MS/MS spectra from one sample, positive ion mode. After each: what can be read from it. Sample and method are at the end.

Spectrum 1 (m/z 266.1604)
57.0340; 50.2 (C3H5O+) | 59.0498; 62.2 (C3H7O+) | 71.0495; 41.7 (C4H7O+ (loss of C7H17NO5)) | 97.0650; 46.3 (C6H9O+ (loss of C5H15NO5)) | 99.0442; 41.4 (C5H7O2+ (loss of C6H17NO4)) | 101.0598; 75.0 (C5H9O2+ (loss of C6H15NO4)) | 113.0594; 24.5 (C6H9O2+ (loss of C5H15NO4)) | 121.1018; 25.2 (C9H13+ (loss of C2H11NO6)) | 123.0808; 100.0 | 131.0710; 26.8 (C6H11O3+ (loss of C5H13NO3))
Identity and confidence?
The ion is C11H24NO6+. Estimated probability 0.99. Observed at 2.9 min.

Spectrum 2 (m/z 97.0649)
55.0184; 4.1 (C3H3O+ (loss of C3H6)) | 55.0548; 2.2 (C4H7+ (loss of C2H2O)) | 67.0547; 4.0 (C5H7+ (loss of CH2O)) | 69.0452; 2.6 | 69.0704; 9.5 (C5H9+ (loss of CO)) | 79.0546; 13.3 (C6H7+ (loss of H2O)) | 80.0133; 2.9 | 95.0494; 2.3 | 97.0650; 100.0 (C6H9O+ (precursor))
Annotation?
The ion is C6H9O+. Estimated probability 1.00. Observed at 2.8 min.

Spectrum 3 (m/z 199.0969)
84.0446; 4.4 | 85.0286; 6.1 (C4H5O2+ (loss of C6H10O2)) | 93.0701; 3.6 | 111.0807; 100.0 (C7H11O+ (loss of C3H4O3)) | 121.1017; 3.8 | 123.0808; 8.6 | 139.0758; 57.1 (C8H11O2+ (loss of C2H4O2)) | 153.0914; 62.3 (C9H13O2+ (loss of CH2O2)) | 181.0863; 44.7 (C10H13O3+ (loss of H2O)) | 199.0970; 11.2 (C10H15O4+ (precursor))
What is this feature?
Ion C10H15O4+, likely [M+H]+ of C10H14O4; structure open. Estimated probability 0.99. Observed at 2.8 min.

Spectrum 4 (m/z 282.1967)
70.0656; 34.1 (C4H8N+) | 84.0810; 7.3 (C5H10N+ (loss of C13H14N2)) | 109.0764; 12.5 (C6H9N2+ (loss of C12H15N)) | 123.0919; 100.0 | 172.1123; 18.4 (C12H14N+ (loss of C6H10N2)) | 186.1282; 32.1 (C13H16N+ (loss of C5H8N2)) | 212.1432; 4.5 (C15H18N+ (loss of C3H6N2)) | 255.1858; 43.8 (C17H23N2+ (loss of HCN)) | 256.1887; 6.6 | 282.1967; 11.0 (C18H24N3+ (precursor))
What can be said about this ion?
The ion is C18H24N3+. Estimated probability 0.96. Observed at 2.9 min.

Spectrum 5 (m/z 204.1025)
94.0653; 9.8 (C6H8N+ (loss of C6H6O2)) | 109.0651; 42.5 (C7H9O+ (loss of C5H5NO)) | 111.0444; 50.0 (C6H7O2+ (loss of C6H7N)) | 123.0807; 13.2 | 127.0755; 7.1 (C7H11O2+ (loss of C5H3N)) | 134.0968; 7.4 (C9H12N+ (loss of C3H2O2)) | 141.0915; 7.6 | 169.0865; 32.3 | 186.0919; 100.0 (C12H12NO+ (loss of H2O)) | 187.0968; 8.7
Identity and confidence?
Ion C12H14NO2+, likely [M+H]+ of C12H13NO2; structure open. Estimated probability 0.83. Observed at 3.0 min.
Candidates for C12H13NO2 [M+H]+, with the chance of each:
- [5-(anilinomethyl)furan-2-yl]methanol, OCc1ccc(CNc2ccccc2)o1 (11%)
- other (89%)

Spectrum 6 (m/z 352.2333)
55.0549; 17.6 (C4H7+) | 59.0496; 17.7 (C3H7O+) | 95.0859; 38.0 (C7H11+) | 97.0650; 100.0 (C6H9O+) | 99.0442; 30.7 (C5H7O2+) | 101.0601; 65.9 (C5H9O2+) | 113.0600; 39.5 (C6H9O2+) | 115.0756; 22.5 (C6H11O2+) | 123.0807; 29.0 | 131.0708; 63.9 (C6H11O3+)
Which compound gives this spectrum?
Ion C16H34NO7+, likely [M+NH4]+ of C16H30O7; structure open. Likely class: Organooxygen compounds. Estimated probability 0.94. Observed at 2.8 min.

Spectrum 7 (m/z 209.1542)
71.0495; 24.6 (C4H7O+ (loss of C9H14O)) | 99.0442; 20.8 (C5H7O2+ (loss of C8H14)) | 109.1015; 40.3 (C8H13+ (loss of C5H8O2)) | 121.1015; 23.7 (C9H13+ (loss of C4H8O2)) | 123.0808; 94.1 | 149.0971; 27.8 (C10H13O+ (loss of C3H8O)) | 149.1329; 21.1 (C11H17+ (loss of C2H4O2)) | 151.0759; 27.2 (C9H11O2+ (loss of C4H10)) | 151.1120; 100.0 (C10H15O+ (loss of C3H6O)) | 164.1068; 27.5
Annotation?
The ion is C13H21O2+. Estimated probability 1.00. Observed at 2.8 min.

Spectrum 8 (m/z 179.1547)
70.0656; 5.8 (C4H8N+ (loss of C7H11N)) | 120.0810; 4.2 (C8H10N+ (loss of C3H9N)) | 134.0971; 9.0 (C9H12N+ (loss of C2H7N)) | 136.1126; 6.2 (C9H14N+ (loss of C2H5N)) | 137.0968; 11.7 | 151.1239; 7.1 (C9H15N2+ (loss of C2H4)) | 161.0965; 5.5 | 162.0919; 6.4 | 162.1280; 48.8 (C11H16N+ (loss of NH3)) | 179.1546; 100.0 (C11H19N2+ (precursor))
Annotation?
Ion formula probably C11H19N2+. Estimated probability 0.67. Observed at 2.6 min.

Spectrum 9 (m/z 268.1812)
70.0655; 20.0 (C4H8N+ (loss of C13H14N2)) | 109.0763; 100.0 (C6H9N2+ (loss of C11H13N)) | 123.0804; 5.0 | 167.1074; 4.4 | 172.1124; 41.1 (C12H14N+ (loss of C5H8N2)) | 173.1196; 6.5 | 186.0910; 4.1 | 241.1703; 75.3 (C16H21N2+ (loss of HCN)) | 242.1740; 9.7 | 268.1817; 5.0 (C17H22N3+ (precursor))
What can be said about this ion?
The ion is C17H22N3+. Estimated probability 0.99. Observed at 2.7 min.

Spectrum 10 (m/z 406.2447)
70.0655; 5.5 | 97.0649; 11.2 (C6H9O+) | 101.0600; 14.0 (C5H9O2+) | 109.0651; 33.6 (C7H9O+) | 115.0757; 7.4 (C6H11O2+) | 121.1012; 5.7 (C9H13+) | 123.0807; 11.6 | 127.0757; 8.5 (C7H11O2+) | 169.0863; 100.0 (C9H13O3+) | 170.0893; 5.5
Identity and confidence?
Ion C19H36NO8+, likely [M+NH4]+ of C19H32O8; structure open. Estimated probability 0.97. Observed at 2.8 min.

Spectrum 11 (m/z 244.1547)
81.0703; 12.3 (C6H9+ (loss of C6H13NO4)) | 101.0599; 45.5 (C5H9O2+ (loss of C7H13NO2)) | 109.0651; 100.0 (C7H9O+ (loss of C5H13NO3)) | 113.0598; 13.0 (C6H9O2+ (loss of C6H13NO2)) | 123.0808; 34.4 | 147.1172; 49.2 (C11H15+ (loss of CH7NO4)) | 151.1120; 30.7 (C10H15O+ (loss of C2H7NO3)) | 169.0863; 92.6 (C9H13O3+ (loss of C3H9NO)) | 193.1232; 32.7 | 211.1333; 39.9
What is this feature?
Ion C12H22NO4+, likely [M+NH4]+ of C12H18O4; structure open. Estimated probability 0.90. Observed at 2.7 min.

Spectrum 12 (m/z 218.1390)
95.0857; 13.2 (C7H11+ (loss of C3H9NO4)) | 97.0649; 14.5 (C6H9O+ (loss of C4H11NO3)) | 113.0600; 100.0 (C6H9O2+ (loss of C4H11NO2)) | 123.0808; 15.8 | 131.0494; 14.6 | 137.0969; 56.0 (C9H13O+ (loss of CH7NO3)) | 155.1070; 78.5 (C9H15O2+ (loss of CH5NO2)) | 165.0915; 38.5 (C10H13O2+ (loss of 2 H2O + NH3)) | 183.1022; 71.6 (C10H15O3+ (loss of H2O + NH3)) | 201.1132; 84.9 (C10H17O4+ (loss of NH3))
Annotation?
The ion is C10H20NO4+. Estimated probability 1.00. Observed at 2.8 min.

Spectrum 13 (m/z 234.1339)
97.0650; 11.8 (C6H9O+ (loss of C4H11NO4)) | 111.0443; 25.8 (C6H7O2+ (loss of C4H13NO3)) | 111.0806; 11.8 (C7H11O+ (loss of C3H9NO4)) | 129.0549; 7.9 (C6H9O3+ (loss of C4H11NO2)) | 139.0758; 6.6 (C8H11O2+ (loss of C2H9NO3)) | 155.0706; 38.1 (C8H11O3+ (loss of C2H9NO2)) | 173.0812; 68.0 (C8H13O4+ (loss of C2H7NO)) | 199.0974; 16.8 (C10H15O4+ (loss of H2O + NH3)) | 217.1076; 100.0 (C10H17O5+ (loss of NH3)) | 218.1111; 5.5
Identity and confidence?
The ion is C10H20NO5+. Estimated probability 1.00. Observed at 2.7 min.

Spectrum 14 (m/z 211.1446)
70.0656; 31.4 (C4H8N+ (loss of C7H11NO2)) | 72.0811; 18.9 (C4H10N+ (loss of C7H9NO2)) | 83.0492; 16.3 (C5H7O+ (loss of C6H12N2O)) | 86.0967; 38.5 (C5H12N+ (loss of C6H7NO2)) | 109.0651; 20.7 (C7H9O+ (loss of C4H10N2O)) | 123.0807; 17.8 | 149.0602; 35.7 | 151.1120; 37.3 (C10H15O+ (loss of CH4N2O)) | 153.0553; 15.2 | 211.1452; 100.0 (C11H19N2O2+ (precursor))
Identity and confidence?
Ion C11H19N2O2+, likely [M+H]+ of C11H18N2O2; structure open. Likely class: Carboxylic acids and derivatives. Estimated probability 0.96. Observed at 2.5 min.

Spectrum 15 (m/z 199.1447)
84.0446; 100.0 (C4H6NO+ (loss of C6H13NO)) | 85.0651; 21.2 (C5H9O+ (loss of C5H10N2O)) | 88.1123; 83.3 (C5H14N+ (loss of C5H5NO2)) | 97.0648; 11.4 (C6H9O+ (loss of C4H10N2O)) | 111.0806; 8.0 (C7H11O+ (loss of C3H8N2O)) | 123.0809; 23.2 | 125.0966; 12.6 (C8H13O+ (loss of C2H6N2O)) | 139.0759; 8.9 (C8H11O2+ (loss of C2H8N2)) | 181.0864; 10.8 | 199.1446; 32.1 (C10H19N2O2+ (precursor))
Annotation?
The ion is C10H19N2O2+. Likely class: Carboxylic acids and derivatives. Estimated probability 0.99. Observed at 2.6 min.

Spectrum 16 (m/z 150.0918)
80.0498; 3.7 (C5H6N+ (loss of C4H6O)) | 82.0140; 4.5 | 86.9929; 3.4 | 100.0246; 7.2 | 105.0339; 4.3 (C7H5O+ (loss of C2H7N)) | 105.0701; 4.9 (C8H9+ (loss of CH3NO)) | 110.0089; 7.2 | 122.0968; 71.5 (C8H12N+ (loss of CO)) | 128.0198; 22.5 | 150.0918; 100.0 (C9H12NO+ (precursor))
What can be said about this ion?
The ion is C9H12NO+. Estimated probability 0.96. Observed at 3.0 min.

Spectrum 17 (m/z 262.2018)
99.0806; 61.4 (C6H11O+ (loss of C7H17NO3)) | 109.1015; 100.0 (C8H13+ (loss of C5H15NO4)) | 123.0808; 28.6 | 127.0757; 54.5 (C7H11O2+ (loss of C6H17NO2)) | 127.1122; 86.4 (C8H15O+ (loss of C5H13NO3)) | 151.1120; 36.5 (C10H15O+ (loss of C3H13NO3)) | 169.0862; 25.4 | 191.1438; 29.2 (C13H19O+ (loss of H9NO3)) | 209.1541; 95.8 (C13H21O2+ (loss of 2 H2O + NH3)) | 227.1647; 38.3 (C13H23O3+ (loss of H2O + NH3))
Best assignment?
Ion C13H28NO4+, likely [M+NH4]+ of C13H24O4; structure open. Estimated probability 0.97. Observed at 2.8 min.
Candidates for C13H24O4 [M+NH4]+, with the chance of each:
- CC(=O)CCC(O)C1(C)CCC(C(C)(C)O)O1 (11%)
- other (89%)

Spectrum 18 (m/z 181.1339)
81.0702; 2.9 (C6H9+ (loss of C4H8N2O)) | 111.9686; 2.8 | 114.0919; 6.6 (C6H12NO+ (loss of C4H5N)) | 121.1015; 8.4 (C9H13+ (loss of CH4N2O)) | 122.0965; 2.4 (C8H12N+ (loss of C2H5NO)) | 123.0808; 38.3 | 135.0806; 2.1 (C9H11O+ (loss of CH6N2)) | 139.0863; 2.1 (C7H11N2O+ (loss of C3H6)) | 150.0914; 4.8 (C9H12NO+ (loss of CH5N)) | 181.1341; 100.0 (C10H17N2O+ (precursor))
Which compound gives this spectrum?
The ion is C10H17N2O+. Estimated probability 0.99. Observed at 2.8 min.

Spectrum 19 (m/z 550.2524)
60.0449; 9.1 (C2H6NO+) | 136.0762; 100.0 (C8H10NO+) | 137.0800; 3.6 | 177.1026; 5.1 (C10H13N2O+) | 197.1293; 6.7 (C10H17N2O2+) | 205.0979; 4.5 (C11H13N2O2+) | 223.1080; 28.3 (C11H15N2O3+) | 225.1233; 6.2 (C11H17N2O3+) | 239.1028; 10.1 (C11H15N2O4+) | 312.1561; 3.2
Which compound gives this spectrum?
Ion C25H36N5O9+, likely [M+H]+ of C25H35N5O9; structure open. Likely class: Polypeptides. Estimated probability 0.97. Observed at 2.6 min.
Candidates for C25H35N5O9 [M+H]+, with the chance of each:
- CC(C)CC(NC(=O)C1CCC(=O)N1)C(=O)NC(CO)C(=O)NC(Cc1ccc(O)cc1)C(=O)NCC(=O)O (in silico) (12%)
- CCC(C)C(NC(=O)C1CCC(=O)N1)C(=O)NC(CO)C(=O)NC(Cc1ccc(O)cc1)C(=O)NCC(=O)O (in silico) (4%)
- other (84%)

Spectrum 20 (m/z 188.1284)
69.0702; 9.7 (C5H9+ (loss of C4H9NO3)) | 83.0858; 19.6 (C6H11+ (loss of C3H7NO3)) | 107.0859; 11.3 (C8H11+ (loss of CH7NO3)) | 109.0651; 14.8 (C7H9O+ (loss of C2H9NO2)) | 111.0807; 100.0 (C7H11O+ (loss of C2H7NO2)) | 125.0965; 84.7 (C8H13O+ (loss of CH5NO2)) | 153.0914; 50.0 (C9H13O2+ (loss of H2O + NH3)) | 171.0806; 16.1 | 171.1024; 13.0 (C9H15O3+ (loss of NH3)) | 188.1263; 12.0
Which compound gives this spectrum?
Ion C9H18NO3+, likely [M+NH4]+ of C9H14O3; structure open. Likely class: Lactones. Estimated probability 0.93. Observed at 2.5 min.
Candidates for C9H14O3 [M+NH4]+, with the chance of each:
- 5-acetyl-4,4,5-trimethyloxolan-2-one, CC(=O)C1(C)OC(=O)CC1(C)C (6%)
- 7-acetyl-7-methyloxepan-2-one, CC(=O)C1(C)CCCCC(=O)O1 (4%)
- other (90%)

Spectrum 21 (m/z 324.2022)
55.0548; 17.2 (C4H7+) | 59.0497; 25.4 (C3H7O+) | 69.0703; 17.4 (C5H9+) | 95.0856; 69.6 (C7H11+) | 97.0650; 100.0 (C6H9O+) | 99.0443; 31.4 (C5H7O2+) | 101.0599; 46.2 (C5H9O2+) | 113.0600; 64.1 (C6H9O2+) | 123.0807; 29.5 | 131.0708; 69.8 (C6H11O3+ (loss of C8H19NO4))
Identity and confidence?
Ion C14H30NO7+, likely [M+NH4]+ of C14H26O7; structure open. Estimated probability 0.92. Observed at 2.8 min.

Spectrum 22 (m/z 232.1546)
57.0341; 11.8 (C3H5O+ (loss of C8H17NO3)) | 74.0604; 14.3 | 95.0856; 15.8 (C7H11+ (loss of C4H11NO4)) | 97.0650; 93.9 (C6H9O+ (loss of C5H13NO3)) | 99.0443; 100.0 (C5H7O2+ (loss of C6H15NO2)) | 115.0756; 23.2 (C6H11O2+ (loss of C5H11NO2)) | 123.0807; 74.2 | 157.0863; 18.5 (C8H13O3+ (loss of C3H9NO)) | 179.1074; 12.2 (C11H15O2+ (loss of 2 H2O + NH3)) | 204.1399; 11.7
Identity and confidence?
Ion C11H22NO4+, likely [M+NH4]+ of C11H18O4; structure open. Estimated probability 0.95. Observed at 3.0 min.

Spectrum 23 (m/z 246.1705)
70.0655; 29.7 | 101.0599; 69.3 (C5H9O2+ (loss of C7H15NO2)) | 109.0651; 87.1 (C7H9O+ (loss of C5H15NO3)) | 120.0811; 25.0 | 123.0807; 37.6 | 147.1171; 75.8 (C11H15+ (loss of CH9NO4)) | 151.1121; 45.6 (C10H15O+ (loss of C2H9NO3)) | 169.0862; 100.0 (C9H13O3+ (loss of C3H11NO)) | 193.1229; 30.8 (C12H17O2+ (loss of 2 H2O + NH3)) | 211.1333; 37.8 (C12H19O3+ (loss of H2O + NH3))
Annotation?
The ion is C12H24NO4+. Estimated probability 1.00. Observed at 2.6 min.

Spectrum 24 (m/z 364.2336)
70.0656; 42.1 | 85.0287; 45.3 (C4H5O2+) | 97.0651; 100.0 (C6H9O+) | 101.0600; 84.0 (C5H9O2+) | 109.0649; 48.0 (C7H9O+) | 111.0442; 55.1 (C6H7O2+) | 115.0756; 66.9 (C6H11O2+) | 120.0810; 67.5 | 145.0496; 58.5 (C6H9O4+) | 169.0862; 66.5 (C9H13O3+ (loss of C8H21NO4))
Which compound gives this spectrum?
The ion is C17H34NO7+. Estimated probability 0.97. Observed at 2.7 min.

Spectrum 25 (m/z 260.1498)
97.0648; 17.7 (C6H9O+ (loss of C6H13NO4)) | 101.0599; 51.0 (C5H9O2+ (loss of C7H13NO3)) | 109.0651; 37.2 (C7H9O+ (loss of C5H13NO4)) | 120.0812; 27.0 | 121.1012; 10.1 (C9H13+ (loss of C3H9NO5)) | 123.0808; 22.5 | 167.0708; 10.7 (C9H11O3+ (loss of C3H11NO2)) | 169.0863; 100.0 (C9H13O3+ (loss of C3H9NO2)) | 218.0807; 11.6 | 227.1285; 12.2
Annotation?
The ion is C12H22NO5+. Estimated probability 0.91. Observed at 2.6 min.

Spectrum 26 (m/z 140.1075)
84.0445; 13.4 (C4H6NO+ (loss of C4H8)) | 85.0286; 10.0 | 93.0701; 4.9 (C7H9+ (loss of CH5NO)) | 95.0857; 24.0 (C7H11+ (loss of CH3NO)) | 97.0651; 4.7 (C6H9O+ (loss of C2H5N)) | 98.0603; 7.2 (C5H8NO+ (loss of C3H6)) | 98.0965; 4.9 (C6H12N+ (loss of C2H2O)) | 121.1017; 4.1 | 123.0804; 7.3 | 140.1075; 100.0 (C8H14NO+ (precursor))
Annotation?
The ion is C8H14NO+. Estimated probability 0.98. Observed at 3.0 min.

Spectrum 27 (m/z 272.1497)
109.0649; 18.4 (C7H9O+ (loss of C6H13NO4)) | 111.0443; 100.0 (C6H7O2+ (loss of C7H15NO3)) | 139.1121; 17.5 (C9H15O+ (loss of C4H7NO4)) | 167.1070; 92.2 (C10H15O2+ (loss of C3H7NO3)) | 191.1069; 22.9 (C12H15O2+ (loss of CH7NO3)) | 201.0906; 11.6 (C13H13O2+ (loss of H9NO3)) | 209.1173; 21.9 (C12H17O3+ (loss of CH5NO2)) | 219.1017; 28.8 (C13H15O3+ (loss of 2 H2O + NH3)) | 237.1124; 20.1 (C13H17O4+ (loss of H2O + NH3)) | 255.1236; 19.7 (C13H19O5+ (loss of NH3))
Annotation?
Ion C13H22NO5+, likely [M+NH4]+ of C13H18O5; structure open. Estimated probability 0.96. Observed at 2.7 min.

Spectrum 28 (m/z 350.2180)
97.0650; 88.0 (C6H9O+) | 99.0444; 33.0 (C5H7O2+) | 101.0600; 54.0 (C5H9O2+) | 109.0652; 33.0 (C7H9O+) | 115.0757; 45.4 (C6H11O2+) | 121.1014; 20.2 (C9H13+) | 123.0807; 57.0 | 125.0603; 24.3 (C7H9O2+) | 131.0707; 100.0 (C6H11O3+) | 169.0867; 44.0 (C9H13O3+ (loss of C7H19NO4))
Annotation?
Ion C16H32NO7+, likely [M+NH4]+ of C16H28O7; structure open. Estimated probability 0.96. Observed at 2.7 min.

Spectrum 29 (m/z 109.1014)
53.0392; 5.5 (C4H5+ (loss of C4H8)) | 67.0547; 100.0 (C5H7+ (loss of C3H6)) | 69.0338; 6.1 | 79.0546; 44.1 (C6H7+ (loss of C2H6)) | 81.0702; 89.5 (C6H9+ (loss of C2H4)) | 86.9927; 13.2 | 87.0042; 7.0 | 100.0245; 9.6 | 105.0039; 10.2 | 109.1015; 86.0 (C8H13+ (precursor))
Which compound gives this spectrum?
The ion is C8H13+. Estimated probability 1.00. Observed at 2.9 min.

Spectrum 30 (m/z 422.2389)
95.0856; 21.6 (C7H11+) | 97.0650; 100.0 (C6H9O+) | 99.0442; 20.7 (C5H7O2+) | 101.0600; 41.6 (C5H9O2+) | 109.0652; 51.3 (C7H9O+) | 115.0756; 80.9 (C6H11O2+) | 123.0808; 39.9 | 125.0600; 26.8 (C7H9O2+) | 169.0862; 65.7 (C9H13O3+) | 203.0917; 17.7 (C9H15O5+)
What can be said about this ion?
Ion C19H36NO9+, likely [M+NH4]+ of C19H32O9; structure open. Estimated probability 0.97. Observed at 2.9 min.

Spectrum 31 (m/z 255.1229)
109.0650; 23.7 (C7H9O+ (loss of C6H10O4)) | 111.0442; 41.1 (C6H7O2+ (loss of C7H12O3)) | 123.0805; 34.3 | 137.0966; 100.0 (C9H13O+ (loss of C4H6O4)) | 139.1122; 32.9 (C9H15O+ (loss of C4H4O4)) | 149.0966; 27.1 (C10H13O+ (loss of C3H6O4)) | 177.0915; 37.6 (C11H13O2+ (loss of C2H6O3)) | 191.1072; 58.8 (C12H15O2+ (loss of CH2O2 + H2O)) | 201.0919; 33.0 (C13H13O2+ (loss of 3 H2O)) | 219.1017; 34.5 (C13H15O3+ (loss of 2 H2O))
What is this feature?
Level 4: C13H19O5+. Observed at 2.6 min.

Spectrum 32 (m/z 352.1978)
70.0655; 57.8 | 95.0859; 27.7 (C7H11+) | 97.0650; 100.0 (C6H9O+) | 99.0443; 32.7 (C5H7O2+) | 101.0599; 52.1 (C5H9O2+) | 109.0650; 27.1 (C7H9O+) | 113.0598; 37.0 (C6H9O2+) | 123.0807; 31.6 | 131.0710; 48.8 (C6H11O3+) | 265.1418; 51.8
Which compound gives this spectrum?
The ion is C15H30NO8+. Estimated probability 0.95. Observed at 2.6 min.

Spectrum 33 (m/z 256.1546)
95.0856; 9.2 (C7H11+ (loss of C6H11NO4)) | 97.0649; 8.8 (C6H9O+ (loss of C7H13NO3)) | 111.0443; 12.0 (C6H7O2+ (loss of C7H15NO2)) | 123.0810; 10.7 | 137.0966; 100.0 (C9H13O+ (loss of C4H9NO3)) | 138.1002; 7.9 | 139.0759; 13.0 (C8H11O2+ (loss of C5H11NO2)) | 139.1124; 7.8 (C9H15O+ (loss of C4H7NO3)) | 179.1064; 9.8 (C11H15O2+ (loss of C2H7NO2)) | 256.1553; 19.6 (C13H22NO4+ (precursor))
Identity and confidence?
The ion is C13H22NO4+. Estimated probability 0.98. Observed at 2.8 min.

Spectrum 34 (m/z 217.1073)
83.0493; 11.5 (C5H7O+ (loss of C5H10O4)) | 101.0599; 14.5 (C5H9O2+ (loss of C5H8O3)) | 111.0443; 69.0 (C6H7O2+ (loss of C4H10O3)) | 113.0598; 14.7 (C6H9O2+ (loss of C4H8O3)) | 155.0706; 100.0 (C8H11O3+ (loss of C2H6O2)) | 155.1064; 10.6 (C9H15O2+ (loss of CH2O3)) | 173.0813; 79.5 (C8H13O4+ (loss of C2H4O)) | 183.1018; 11.5 | 201.1130; 11.0 | 217.1071; 45.5 (C10H17O5+ (precursor))
What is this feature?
The ion is C10H17O5+. Estimated probability 0.99. Observed at 2.7 min.

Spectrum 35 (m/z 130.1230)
58.0293; 7.7 (C2H4NO+ (loss of C5H12)) | 60.0450; 11.7 (C2H6NO+ (loss of C5H10)) | 71.0860; 4.3 (C5H11+ (loss of C2H5NO)) | 81.0702; 9.0 (C6H9+ (loss of CH7NO)) | 85.0652; 2.0 (C5H9O+ (loss of C2H7N)) | 88.0760; 14.8 (C4H10NO+ (loss of C3H6)) | 88.9528; 3.1 | 91.8924; 2.4 | 97.0650; 2.1 | 130.1231; 100.0 (C7H16NO+ (precursor))
Annotation?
Ion C7H16NO+, likely [M+H]+ of C7H15NO; structure open. Estimated probability 0.95. Observed at 2.6 min.
Candidates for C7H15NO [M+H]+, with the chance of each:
- N-methylhexanamide, CCCCCC(=O)NC (9%)
- N,4-dimethylpentanamide, CNC(=O)CCC(C)C (in silico) (4%)
- other (87%)

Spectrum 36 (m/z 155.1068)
67.0546; 19.1 (C5H7+ (loss of C4H8O2)) | 81.0701; 17.0 (C6H9+ (loss of C3H6O2)) | 95.0857; 100.0 (C7H11+ (loss of C2H4O2)) | 97.0650; 35.9 (C6H9O+ (loss of C3H6O)) | 99.0442; 18.7 (C5H7O2+ (loss of C4H8)) | 109.0650; 21.5 (C7H9O+ (loss of C2H6O)) | 109.1015; 49.3 (C8H13+ (loss of CH2O2)) | 113.0601; 14.7 (C6H9O2+ (loss of C3H6)) | 137.0965; 36.6 (C9H13O+ (loss of H2O)) | 155.1071; 73.4 (C9H15O2+ (precursor))
What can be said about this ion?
The ion is C9H15O2+. Estimated probability 1.00. Observed at 2.8 min.

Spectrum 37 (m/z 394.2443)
73.0652; 39.0 (C4H9O+) | 95.0856; 26.8 (C7H11+) | 97.0650; 100.0 (C6H9O+) | 99.0442; 46.8 (C5H7O2+) | 101.0599; 76.3 (C5H9O2+) | 109.0652; 46.2 (C7H9O+) | 115.0757; 44.2 (C6H11O2+) | 123.0806; 64.6 | 137.0965; 26.3 (C9H13O+) | 169.0863; 38.9 (C9H13O3+)
Which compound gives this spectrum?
Ion C18H36NO8+, likely [M+NH4]+ of C18H32O8; structure open. Estimated probability 0.99. Observed at 2.8 min.

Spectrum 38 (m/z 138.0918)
55.0548; 29.5 (C4H7+ (loss of C4H5NO)) | 69.0339; 49.6 (C4H5O+ (loss of C4H7N)) | 70.0655; 40.2 (C4H8N+ (loss of C4H4O)) | 72.0813; 49.5 (C4H10N+ (loss of C4H2O)) | 93.0700; 20.7 (C7H9+ (loss of CH3NO)) | 95.0856; 33.1 (C7H11+ (loss of HNCO)) | 97.0649; 32.8 (C6H9O+ (loss of C2H3N)) | 98.0602; 100.0 (C5H8NO+ (loss of C3H4)) | 112.1125; 27.1 | 123.0806; 20.2
Which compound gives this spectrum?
The ion is C8H12NO+. Estimated probability 0.97. Observed at 2.5 min.

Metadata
Species: Homo sapiens
Mass spectrometer: Q Exactive
Method: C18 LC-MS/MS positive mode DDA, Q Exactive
Treatment: peroxymonosulfate bleaching
Material: tooth crown (enamel and dentin)
Dataset: phase 3 300 human teeth samples
